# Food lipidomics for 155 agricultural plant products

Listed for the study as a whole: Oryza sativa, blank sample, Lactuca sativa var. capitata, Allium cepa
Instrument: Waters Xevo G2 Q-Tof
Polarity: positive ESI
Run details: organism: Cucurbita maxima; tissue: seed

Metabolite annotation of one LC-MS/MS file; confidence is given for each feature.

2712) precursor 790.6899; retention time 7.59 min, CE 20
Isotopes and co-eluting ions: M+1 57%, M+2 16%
109.1036 ... 12.5
155.1454 ... 11.7
263.2334 ... 7.4
265.2526 ... 6.2 C18H33O+
491.3850 ... 22.2
491.4107 ... 63.1 C31H55O4+
492.4160 ... 32.6 C31H56O4+•
493.4265 ... 100.0 C31H57O4+
494.4116 ... 22.1
495.4297 ... 10.8
601.5036 ... 71.9 C38H67NO4+•
602.5142 ... 24.2 C38H68NO4+
602.5386 ... 13.3 C35H72NO6+
790.6954 ... 9.6 precursor
The ion is C49H92NO6+. Likely class: Glycerolipids. Confidence 0.94.

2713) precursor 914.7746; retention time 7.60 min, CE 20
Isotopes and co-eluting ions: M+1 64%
279.2282 ... 11.1
599.5033 ... 16.7 C39H67O4+
601.5145 ... 52.7 C39H69O4+
601.5414 ... 15.3 C36H73O6+
602.5164 ... 14.3
603.5242 ... 61.6 C38H69NO4+•
603.5557 ... 12.3 C36H75O6+
604.5329 ... 13.0 C38H70NO4+
613.4929 ... 24.5
615.4968 ... 38.5 C39H67O5+
617.5146 ... 100.0 C39H69O5+
618.5143 ... 19.8
619.5269 ... 23.5 C39H71O5+
899.7675 ... 10.6
The ion is C57H104NO7+. Likely class: Glycerolipids. Confidence 0.99.

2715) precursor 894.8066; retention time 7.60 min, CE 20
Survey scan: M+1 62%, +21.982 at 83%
265.2592 ... 3.1
340.2962 ... 3.0
577.5202 ... 100.0 C37H69O4+
578.5244 ... 45.7
579.5206 ... 5.3
579.5445 ... 3.2
580.5427 ... 3.4
596.4623 ... 6.7
603.5377 ... 66.1
604.5023 ... 5.7
604.5408 ... 18.3
605.5194 ... 7.2
859.7731 ... 4.7
860.7614 ... 4.6
Level 3: C55H104O7 | [M+NH4]+ | TG 52:1;O or isomer. Compound class: triacylglycerol.

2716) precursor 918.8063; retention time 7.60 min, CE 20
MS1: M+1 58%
261.2205 ... 35.8 C18H29O+
575.5020 ... 22.6 C37H67O4+
599.5009 ... 50.4
600.5077 ... 24.2 C39H68O4+•
601.5124 ... 34.6
602.5227 ... 16.9 C39H70O4+•
603.5302 ... 29.5 C39H71O4+
605.5505 ... 100.0 C39H73O4+
606.5499 ... 33.2 C38H72NO4+
629.5252 ... 12.5
629.5505 ... 33.0 C41H73O4+
883.7675 ... 66.7
884.7737 ... 51.5 C56H102NO6+ (CH6O lost)
885.7797 ... 28.6 C56H103NO6+•
The ion is C57H108NO7+. Likely class: Glycerolipids. Confidence 0.98.

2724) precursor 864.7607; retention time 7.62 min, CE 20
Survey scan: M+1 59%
123.1222 ... 5.5
147.1151 ... 4.8
163.1488 ... 4.1 C12H19+
239.2442 ... 4.2
261.2218 ... 13.7 C18H29O+
279.2310 ... 12.8 C18H31O2+
551.5012 ... 54.6 C35H67O4+
552.5096 ... 25.3
571.4667 ... 5.7
573.4780 ... 13.9
591.4949 ... 100.0 C37H67O5+
592.5002 ... 45.5
593.5064 ... 6.5
848.7370 ... 4.0
Tentative composition C53H102NO7+.

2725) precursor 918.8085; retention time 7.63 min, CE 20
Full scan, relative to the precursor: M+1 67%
261.2188 ... 34.4
575.4991 ... 31.5 C37H67O4+
599.5049 ... 49.6
600.4991 ... 24.1
601.5191 ... 40.1 C39H69O4+
603.5327 ... 99.5 C39H71O4+
604.5344 ... 23.7
605.5465 ... 100.0 C39H73O4+
606.5540 ... 35.0
629.5541 ... 43.9 C41H73O4+
865.7530 ... 20.2
883.7659 ... 83.4
884.7718 ... 54.9 C56H102NO6+ (CH6O lost)
885.7764 ... 39.7 C56H103NO6+•
The ion is C57H108NO7+. Likely class: Glycerolipids. Confidence 0.98.

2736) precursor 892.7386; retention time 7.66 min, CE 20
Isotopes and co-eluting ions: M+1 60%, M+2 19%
261.2161 ... 15.9
575.5027 ... 12.6 C37H67O4+
576.5051 ... 15.5
577.5207 ... 13.6 C37H69O4+
578.5191 ... 9.7
595.4703 ... 40.4 C39H63O4+
596.4705 ... 18.1 C38H62NO4+
597.4850 ... 100.0 C39H65O4+
598.4893 ... 39.9
599.4967 ... 11.4
617.5103 ... 10.3 C39H69O5+
618.5176 ... 17.1 C39H70O5+•
876.7152 ... 10.2 C57H96O6+•
892.7391 ... 28.2 precursor
triacylglycerol; TG 54:8; C57H94O6; [M+NH4]+.

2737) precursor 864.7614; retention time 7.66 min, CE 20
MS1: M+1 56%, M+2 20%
109.1012 ... 4.0
239.2376 ... 6.5 C16H31O+
243.2010 ... 4.9
243.2162 ... 3.9
261.2204 ... 10.4 C18H29O+
279.2318 ... 16.1 C18H31O2+
491.4094 ... 4.4 C31H55O4+
551.5011 ... 63.6 C35H67O4+
552.5042 ... 19.6
553.5096 ... 5.6
573.4888 ... 11.3
591.4968 ... 100.0 C37H67O5+
592.4981 ... 47.3
593.4996 ... 6.6
The ion is C53H102NO7+. Likely class: Glycerolipids. Confidence 0.93.

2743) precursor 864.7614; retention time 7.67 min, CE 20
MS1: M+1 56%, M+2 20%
109.1005 ... 4.0 C8H13+
239.2325 ... 4.2
261.2192 ... 11.8
279.2247 ... 11.4
279.2345 ... 7.4
551.5021 ... 60.7 C35H67O4+
552.5052 ... 23.1
573.4877 ... 12.8
574.4902 ... 4.8
591.4959 ... 100.0 C37H67O5+
592.4976 ... 41.4
593.5131 ... 8.8 C37H69O5+
847.7320 ... 4.3
864.7548 ... 6.5 precursor
The ion is C53H102NO7+. Likely class: Glycerolipids. Confidence 0.93.

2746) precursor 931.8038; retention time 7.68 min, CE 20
116.1020 ... 39.8
167.1474 ... 30.9
577.5187 ... 100.0
600.5024 ... 77.9 C38H66NO4+
601.5370 ... 34.1 C36H73O6+
602.5234 ... 32.9
616.5316 ... 32.5 C39H70NO4+
617.5287 ... 51.4 C38H69N2O4+
618.5388 ... 77.1
660.5280 ... 30.5 C41H72O6+•
897.7874 ... 60.3
898.8033 ... 46.5
898.8377 ... 34.5
931.8022 ... 54.4 precursor
The ion is C57H107N2O7+. This ion alone may not settle the call. Confidence 0.95.

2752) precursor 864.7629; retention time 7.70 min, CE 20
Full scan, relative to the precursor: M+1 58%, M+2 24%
109.0996 ... 3.3
123.1177 ... 4.7 C9H15+
239.2326 ... 5.6
243.2080 ... 4.4
261.2195 ... 12.5 C18H29O+
279.2300 ... 14.8 C18H31O2+
313.2686 ... 4.8
551.5020 ... 55.0 C35H67O4+
552.5045 ... 15.1
591.4991 ... 100.0 C37H67O5+
592.5013 ... 36.6
593.5106 ... 6.2 C37H69O5+
830.6851 ... 3.6
847.7440 ... 10.2 C53H99O7+ (NH3 lost)
Tentative composition C53H102NO7+.

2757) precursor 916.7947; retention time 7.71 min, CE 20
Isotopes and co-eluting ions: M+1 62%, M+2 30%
263.2355 ... 12.3 C18H31O+
339.2873 ... 11.2 C21H39O3+
599.5004 ... 27.1 C39H67O4+
600.5049 ... 10.8
601.5180 ... 100.0 C39H69O4+
602.5212 ... 44.3
603.5305 ... 25.9 C39H71O4+
617.5101 ... 72.1 C39H69O5+
618.5117 ... 38.3 C38H68NO5+
619.5259 ... 40.7 C39H71O5+
620.5282 ... 18.4
881.7589 ... 18.3 C57H101O6+ (H2O + NH3 lost)
882.7611 ... 11.2 C56H100NO6+ (CH6O lost)
899.7821 ... 11.9
The ion is C57H106NO7+. Likely class: Glycerolipids. Confidence 1.00.

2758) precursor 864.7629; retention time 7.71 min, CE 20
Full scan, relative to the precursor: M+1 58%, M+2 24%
109.1018 ... 5.6 C8H13+
243.2177 ... 4.2
261.2199 ... 19.9 C18H29O+
279.1779 ... 5.9
279.2339 ... 7.1 C18H31O2+
313.2704 ... 5.0
551.5008 ... 44.2 C35H67O4+
552.5005 ... 15.1 C34H66NO4+
573.4811 ... 12.1
591.4991 ... 100.0 C37H67O5+
592.5020 ... 33.3
829.7238 ... 4.7 C53H97O6+ (H2O + NH3 lost)
847.7393 ... 7.1 C53H99O7+ (NH3 lost)
864.7669 ... 6.2 precursor
The ion is C53H102NO7+. Likely class: Glycerolipids. Confidence 0.93.

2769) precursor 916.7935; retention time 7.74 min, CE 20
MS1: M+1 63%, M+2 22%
261.2203 ... 8.8 C18H29O+
279.2318 ... 10.2 C18H31O2+
599.4999 ... 18.0 C39H67O4+
601.5166 ... 34.4 C39H69O4+
602.5214 ... 17.7
603.5325 ... 50.5 C39H71O4+
604.5384 ... 22.1
617.5131 ... 100.0 C39H69O5+
618.5188 ... 46.6
619.5243 ... 22.6
620.5344 ... 5.8
881.7545 ... 10.5 C57H101O6+ (H2O + NH3 lost)
899.7665 ... 12.4 C57H103O7+ (NH3 lost)
900.7772 ... 6.7
Tentative composition C57H106NO7+.

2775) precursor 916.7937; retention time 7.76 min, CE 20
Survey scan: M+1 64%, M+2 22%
261.2197 ... 8.4 C18H29O+
265.2543 ... 7.5 C18H33O+
279.2310 ... 10.6 C18H31O2+
599.5009 ... 13.5 C39H67O4+
601.5164 ... 18.0 C39H69O4+
602.5197 ... 7.5
603.5334 ... 59.1 C39H71O4+
604.5381 ... 25.3
605.5474 ... 10.7 C39H73O4+
617.5139 ... 100.0 C39H69O5+
618.5162 ... 46.1
619.5221 ... 16.3
881.7593 ... 8.3 C57H101O6+ (H2O + NH3 lost)
899.7692 ... 8.7 C57H103O7+ (NH3 lost)
Tentative composition C57H106NO7+.

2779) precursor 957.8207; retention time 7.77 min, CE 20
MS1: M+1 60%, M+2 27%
257.1861 ... 13.5 C13H25N2O3+
275.2038 ... 8.4
288.2046 ... 32.8
537.4117 ... 12.0 C32H57O6+
575.6099 ... 16.7 C40H79O+
603.5377 ... 100.0 C39H71O4+
604.5350 ... 41.4
617.5381 ... 10.3
660.4869 ... 34.5 C39H66NO7+
660.5165 ... 36.3 C40H70NO6+
661.5042 ... 18.0 C40H69O7+
662.5540 ... 11.4
906.5469 ... 56.2
957.8285 ... 21.7 precursor
The ion is C59H109N2O7+. This ion alone may not settle the call. Confidence 0.97.

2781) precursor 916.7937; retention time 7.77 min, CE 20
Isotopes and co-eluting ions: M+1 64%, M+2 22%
261.2207 ... 10.7
279.2312 ... 16.3
599.5032 ... 11.7 C39H67O4+
601.5150 ... 12.9 C39H69O4+
603.5339 ... 74.9 C39H71O4+
604.5364 ... 33.6
605.5422 ... 13.5
615.4965 ... 11.5
617.5112 ... 100.0 C39H69O5+
618.5157 ... 50.0
619.5211 ... 15.8
881.7551 ... 7.8
899.7678 ... 11.1 C57H103O7+ (NH3 lost)
900.7706 ... 7.2
[M+NH4]+ of C57H102O7. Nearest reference: TG 54:4;O; the fit is partial. Compound class: triacylglycerol.

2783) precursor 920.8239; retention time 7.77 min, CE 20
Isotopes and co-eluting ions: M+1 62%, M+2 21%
263.2383 ... 5.2 C18H31O+
601.5178 ... 79.4
602.5214 ... 35.4
603.5292 ... 60.0
604.5388 ... 25.8 C39H72O4+•
605.5472 ... 100.0 C39H73O4+
606.5501 ... 35.2
607.5544 ... 10.2
619.5212 ... 11.3 C38H69NO5+•
620.5281 ... 5.6 C38H70NO5+
885.7890 ... 25.1 C57H105O6+ (H2O + NH3 lost)
886.7974 ... 15.0 C57H106O6+•
887.7926 ... 6.1
903.9510 ... 6.1
The ion is C57H110NO7+. Likely class: Glycerolipids. Confidence 0.99.

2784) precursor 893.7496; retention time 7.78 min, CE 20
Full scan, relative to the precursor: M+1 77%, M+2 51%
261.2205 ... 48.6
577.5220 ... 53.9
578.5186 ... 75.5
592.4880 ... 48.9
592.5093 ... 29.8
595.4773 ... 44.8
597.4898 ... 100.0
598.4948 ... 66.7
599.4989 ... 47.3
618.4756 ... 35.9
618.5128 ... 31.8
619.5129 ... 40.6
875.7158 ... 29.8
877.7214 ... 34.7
Not annotated.

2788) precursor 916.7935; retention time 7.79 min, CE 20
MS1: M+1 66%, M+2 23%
261.2198 ... 10.4 C18H29O+
279.2318 ... 15.4 C18H31O2+
599.4980 ... 9.1
603.5317 ... 86.5 C39H71O4+
604.5377 ... 38.5
605.5430 ... 14.9
615.4949 ... 31.0 C39H67O5+
616.4988 ... 13.0
617.5108 ... 100.0 C39H69O5+
618.5142 ... 47.0
619.5170 ... 16.2
619.5410 ... 12.2
620.5355 ... 8.2
899.7673 ... 9.5 C57H103O7+ (NH3 lost)
Tentative composition C57H106NO7+.

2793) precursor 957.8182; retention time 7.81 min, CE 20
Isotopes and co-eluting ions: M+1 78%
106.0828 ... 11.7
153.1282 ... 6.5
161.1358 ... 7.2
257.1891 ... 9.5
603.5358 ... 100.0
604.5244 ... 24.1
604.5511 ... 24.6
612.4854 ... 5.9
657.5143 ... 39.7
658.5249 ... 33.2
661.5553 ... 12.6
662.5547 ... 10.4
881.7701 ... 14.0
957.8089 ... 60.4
No confident match or formula.

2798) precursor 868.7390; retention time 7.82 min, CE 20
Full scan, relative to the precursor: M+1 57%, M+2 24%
109.0995 ... 5.1
123.1163 ... 5.2 C9H15+
263.2381 ... 4.9 C18H31O+
571.4691 ... 100.0 C37H63O4+
572.4727 ... 38.1
573.4783 ... 14.9
574.4855 ... 3.7
597.4841 ... 6.2 C39H65O4+
599.4995 ... 46.2 C39H67O4+
600.5070 ... 18.5 C39H68O4+•
851.6931 ... 12.9
851.7273 ... 11.7
852.7131 ... 10.1 C54H94NO6+ (CH4 lost)
868.7354 ... 30.2 precursor
[M+NH4]+ of TG 52:6, C55H94O6 (rule-based lipid annotation).

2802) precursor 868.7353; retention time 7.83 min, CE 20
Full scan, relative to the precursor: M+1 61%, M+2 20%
109.1008 ... 5.0 C8H13+
263.2385 ... 7.5 C18H31O+
571.4697 ... 100.0 C37H63O4+
572.4758 ... 51.0 C37H64O4+•
573.4775 ... 18.9
574.4938 ... 5.4
597.4706 ... 5.0
599.4987 ... 52.3
600.4899 ... 8.3
600.5196 ... 13.5 C35H70NO6+
601.5057 ... 5.3
851.7100 ... 21.2 C55H95O6+ (NH3 lost)
852.7170 ... 15.9 C55H96O6+•
868.7387 ... 32.9 precursor
[M+NH4]+ of TG 52:6, C55H94O6 (rule-based lipid annotation).

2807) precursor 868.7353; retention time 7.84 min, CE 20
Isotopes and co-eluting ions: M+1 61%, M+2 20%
123.1157 ... 4.4 C9H15+
263.2381 ... 5.1 C18H31O+
571.4702 ... 100.0 C37H63O4+
572.4747 ... 36.9
573.4645 ... 7.0
573.4893 ... 12.3 C37H65O4+
574.4826 ... 4.0 C36H64NO4+
597.4878 ... 7.2 C39H65O4+
599.5017 ... 51.8 C39H67O4+
600.4998 ... 22.9 C38H66NO4+
601.5101 ... 5.0
851.7071 ... 19.9 C55H95O6+ (NH3 lost)
852.7128 ... 13.9 C54H94NO6+ (CH4 lost)
868.7368 ... 30.5 precursor
The ion is C55H98NO6+. Likely class: Glycerolipids. Confidence 0.92.

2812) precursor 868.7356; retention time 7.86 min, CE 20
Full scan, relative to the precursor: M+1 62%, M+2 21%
109.1008 ... 5.2 C8H13+
123.1141 ... 5.4
135.1169 ... 5.4 C10H15+
263.2362 ... 7.7 C18H31O+
571.4698 ... 100.0 C37H63O4+
572.4710 ... 39.9
573.4818 ... 17.5
597.4794 ... 9.5
599.5016 ... 46.3 C39H67O4+
600.5013 ... 23.7 C38H66NO4+
601.4943 ... 5.0
851.7084 ... 21.1 C55H95O6+ (NH3 lost)
852.7106 ... 13.2 C54H94NO6+ (CH4 lost)
868.7346 ... 34.7 precursor
The ion is C55H98NO6+. Likely class: Glycerolipids. Confidence 0.99.

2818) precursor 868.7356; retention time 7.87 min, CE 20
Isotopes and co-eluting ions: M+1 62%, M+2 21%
135.1171 ... 7.2 C10H15+
263.2354 ... 7.0 C18H31O+
571.4705 ... 100.0 C37H63O4+
572.4736 ... 51.0
573.4845 ... 40.4 C37H65O4+
574.4901 ... 13.3
595.4681 ... 8.6 C39H63O4+
597.4840 ... 11.0 C39H65O4+
599.5034 ... 60.8 C39H67O4+
600.5046 ... 18.7
601.5099 ... 7.1
851.7098 ... 26.4 C55H95O6+ (NH3 lost)
852.7097 ... 20.2 C54H94NO6+ (CH4 lost)
868.7350 ... 38.0 precursor
The ion is C55H98NO6+. Likely class: Glycerolipids. Confidence 1.00.

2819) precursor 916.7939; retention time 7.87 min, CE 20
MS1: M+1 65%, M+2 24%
261.2202 ... 13.3 C18H29O+
279.2395 ... 10.4
597.4721 ... 8.5 C35H65O7+
603.5308 ... 100.0 C39H71O4+
604.5313 ... 45.1
615.4946 ... 95.9 C39H67O5+
616.4962 ... 45.5
617.5078 ... 20.2
619.5252 ... 50.0 C39H71O5+
620.5269 ... 26.1 C38H70NO5+
881.7643 ... 15.9 C57H101O6+ (H2O + NH3 lost)
882.7443 ... 9.8
899.7784 ... 14.9
916.7878 ... 17.4 precursor
The ion is C57H106NO7+. Likely class: Glycerolipids. Confidence 0.99.

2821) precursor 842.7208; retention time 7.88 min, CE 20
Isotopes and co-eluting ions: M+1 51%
123.1144 ... 15.5
163.1437 ... 16.0
337.2539 ... 15.7 C24H33O+
337.2740 ... 16.8 C21H37O3+
339.2782 ... 17.0
545.4673 ... 71.1
546.4726 ... 15.7
547.4751 ... 16.7 C35H63O4+
569.4508 ... 19.6
570.4681 ... 18.0 C37H62O4+•
599.4921 ... 100.0 C38H65NO4+•
600.4836 ... 18.2
601.5059 ... 14.4 C38H67NO4+•
825.6902 ... 76.3
The ion is C53H96NO6+. Likely class: Glycerolipids. Confidence 0.95.

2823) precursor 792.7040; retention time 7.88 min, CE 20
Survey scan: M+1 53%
493.4265 ... 23.2 C31H57O4+
494.4203 ... 11.7 C30H56NO4+
495.4384 ... 73.3 C31H59O4+
496.4413 ... 20.8
497.4487 ... 11.8
519.4409 ... 92.9 C33H59O4+
520.4473 ... 27.6 C33H60O4+•
521.4575 ... 11.7 C33H61O4+
547.4728 ... 16.7 C35H63O4+
548.4820 ... 11.1 C35H64O4+•
575.4235 ... 13.7
575.5011 ... 100.0 C37H67O4+
576.5092 ... 39.0 C37H68O4+•
603.5343 ... 14.5 C39H71O4+
Lipid: TG 46:2 (C49H90O6, [M+NH4]+).

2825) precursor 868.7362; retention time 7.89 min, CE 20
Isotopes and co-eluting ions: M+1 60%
109.0982 ... 11.7
571.4691 ... 83.3 C37H63O4+
572.4723 ... 36.5
573.4836 ... 100.0 C37H65O4+
574.4897 ... 37.2
575.4811 ... 12.2
595.4696 ... 46.1 C39H63O4+
596.4737 ... 18.6
597.4807 ... 17.7
599.5031 ... 45.7 C39H67O4+
600.5135 ... 19.1 C39H68O4+•
851.7082 ... 29.6 C55H95O6+ (NH3 lost)
852.7152 ... 18.3 C55H96O6+•
868.7330 ... 44.8 precursor
Lipid: TG 52:6 (C55H94O6, [M+NH4]+). Sum composition; the individual chains are not resolved.

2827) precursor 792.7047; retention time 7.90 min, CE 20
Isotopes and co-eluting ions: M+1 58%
109.1017 ... 9.5 C8H13+
183.1753 ... 10.7 C12H23O+
263.2389 ... 7.5 C18H31O+
493.4219 ... 25.9 C31H57O4+
495.4404 ... 100.0 C31H59O4+
496.4410 ... 33.3
519.4393 ... 97.7 C33H59O4+
520.4459 ... 39.3 C33H60O4+•
521.4636 ... 9.6
547.4723 ... 21.9 C35H63O4+
575.5029 ... 86.8 C37H67O4+
576.5102 ... 47.8 C37H68O4+•
603.5335 ... 12.2 C39H71O4+
604.5339 ... 12.5 C38H70NO4+
Level 3: TG 46:2 | C49H90O6 | [M+NH4]+.

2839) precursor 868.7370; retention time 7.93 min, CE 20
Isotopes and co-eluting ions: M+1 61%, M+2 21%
121.1022 ... 9.1 C9H13+
261.2199 ... 22.9 C18H29O+
317.2453 ... 6.9 C21H33O2+
571.4664 ... 11.2
572.4745 ... 6.8
573.4842 ... 100.0 C37H65O4+
574.4899 ... 38.3
575.5010 ... 12.2 C37H67O4+
595.4688 ... 53.3 C39H63O4+
596.4724 ... 26.3
597.4877 ... 9.7 C39H65O4+
851.7045 ... 15.6
852.7148 ... 10.7 C55H96O6+•
868.7364 ... 43.1 precursor
Lipid: TG 52:6 (C55H94O6, [M+NH4]+). Sum composition; the individual chains are not resolved.

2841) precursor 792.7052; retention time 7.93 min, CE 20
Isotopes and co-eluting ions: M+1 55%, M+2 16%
263.2328 ... 13.2
491.4016 ... 19.3
492.4091 ... 15.1
493.4219 ... 18.1 C31H57O4+
495.4416 ... 100.0 C31H59O4+
496.4406 ... 36.1
519.4424 ... 97.5 C33H59O4+
520.4467 ... 26.9
521.4623 ... 16.6
547.4706 ... 21.8 C35H63O4+
575.5032 ... 95.3 C37H67O4+
576.5099 ... 25.6 C37H68O4+•
603.5277 ... 29.5
792.7067 ... 18.3 precursor
triacylglycerol; TG 46:2; C49H90O6; [M+NH4]+. Sum composition; the individual chains are not resolved.
